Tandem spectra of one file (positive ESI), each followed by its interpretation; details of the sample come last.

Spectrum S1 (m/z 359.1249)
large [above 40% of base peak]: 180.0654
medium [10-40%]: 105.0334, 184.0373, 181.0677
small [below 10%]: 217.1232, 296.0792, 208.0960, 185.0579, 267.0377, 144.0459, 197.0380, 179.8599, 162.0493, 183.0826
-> Composition C18H19N2O6+; not identified further. Likely class: Benzene and substituted derivatives. tR 108 s.
Annotated peaks: 105.0334 C7H5O+ | 144.0459 C9H6NO+ | 180.0654 C9H10NO3+ | 184.0373 C8H8O5+• | 208.0960 C11H14NO3+ | 217.1232 C14H17O2+

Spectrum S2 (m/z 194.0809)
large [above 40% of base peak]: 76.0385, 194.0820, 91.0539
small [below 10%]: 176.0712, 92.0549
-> Phenylacetylglycine, C10H11NO3, [M+H]+, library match (level 2). SMILES O=C(O)CNC(=O)Cc1ccccc1. Compound class: Carboxylic acids and derivatives. tR 114 s.
Annotated peaks: 76.0385 C2H6NO2+ | 91.0539 C7H7+ benzyl/tropylium | 176.0712 C10H10NO2+ (loss of H2O) | 194.0820 C10H12NO3+ (precursor)

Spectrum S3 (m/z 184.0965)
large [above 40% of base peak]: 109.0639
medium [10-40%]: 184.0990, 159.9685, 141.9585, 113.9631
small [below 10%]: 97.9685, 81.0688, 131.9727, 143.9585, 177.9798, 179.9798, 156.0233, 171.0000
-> Composition C9H14NO3+; not identified further. Likely class: Carboxylic acids and derivatives. tR 118 s.
Annotated peaks: 81.0688 C6H9+ | 109.0639 C7H9O+ (loss of C2H5NO2) | 184.0990 C9H14NO3+ (precursor)

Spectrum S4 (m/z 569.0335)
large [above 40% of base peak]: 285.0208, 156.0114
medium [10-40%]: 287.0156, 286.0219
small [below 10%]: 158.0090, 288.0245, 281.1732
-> Composition C20H19Cl2N8O4S2+; not identified further. tR 126 s.

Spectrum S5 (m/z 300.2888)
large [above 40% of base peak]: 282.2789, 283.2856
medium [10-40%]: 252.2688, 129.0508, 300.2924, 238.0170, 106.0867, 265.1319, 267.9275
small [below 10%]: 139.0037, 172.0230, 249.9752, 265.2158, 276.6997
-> Composition C18H38NO2+; not identified further. tR 217 s.
Annotated peaks: 106.0867 C4H12NO2+ | 252.2688 C17H34N+ (loss of CH4O2) | 282.2789 C18H36NO+ (loss of H2O) | 300.2924 C18H38NO2+ (precursor)

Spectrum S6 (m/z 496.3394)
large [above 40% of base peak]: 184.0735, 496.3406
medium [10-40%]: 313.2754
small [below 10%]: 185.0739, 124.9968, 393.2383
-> Composition C24H51NO7P+; not identified further. Likely class: Glycerophospholipids. tR 239 s.
Annotated peaks: 184.0735 C5H15NO4P+ | 313.2754 C19H37O3+ | 496.3406 C24H51NO7P+ (precursor)

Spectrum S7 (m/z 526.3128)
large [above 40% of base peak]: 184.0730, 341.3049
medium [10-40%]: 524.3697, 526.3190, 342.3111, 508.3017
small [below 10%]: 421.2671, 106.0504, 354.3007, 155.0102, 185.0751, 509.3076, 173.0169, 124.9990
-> [M+H]+ of LPS 18:0, C24H48NO9P. tR 293 s.
Annotated peaks: 106.0504 C3H8NO3+ | 155.0102 C3H8O5P+ | 184.0730 C5H15NO4P+ | 341.3049 C21H41O3+ | 354.3007 C21H40NO3+ | 508.3017 C24H47NO8P+ (loss of H2O) | 526.3190 C24H49NO9P+ (precursor)

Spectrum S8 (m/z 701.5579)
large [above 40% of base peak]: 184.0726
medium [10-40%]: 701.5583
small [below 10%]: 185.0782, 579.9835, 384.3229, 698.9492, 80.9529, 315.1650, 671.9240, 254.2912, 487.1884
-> Lipid: SM 34:2;O2 (C39H77N2O6P, [M+H]+). tR 552 s.
Annotated peaks: 184.0726 C5H15NO4P+ | 701.5583 C39H78N2O6P+ (precursor)

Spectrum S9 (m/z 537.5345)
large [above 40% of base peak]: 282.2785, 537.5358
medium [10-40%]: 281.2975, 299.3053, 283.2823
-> Likely formula C34H68N2O2 ([M+H]+, ion C34H69N2O2+). tR 762 s.
Annotated peaks: 281.2975 C18H37N2+ | 282.2785 C18H36NO+ | 299.3053 C18H39N2O+ | 537.5358 C34H69N2O2+ (precursor)
Candidates for C34H68N2O2 [M+H]+, with the chance of each: N-[2-(hexadecanoylamino)ethyl]hexadecanamide, CCCCCCCCCCCCCCCC(=O)NCCNC(=O)CCCCCCCCCCCCCCC (0.59) | other (0.41)

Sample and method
Organism or sample type: Mus musculus
Instrument: maXis
Preparation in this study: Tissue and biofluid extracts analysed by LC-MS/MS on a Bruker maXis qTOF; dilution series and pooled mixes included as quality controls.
Sample: material: fluid; treatment: poly I:C, no Streptococcus
Title: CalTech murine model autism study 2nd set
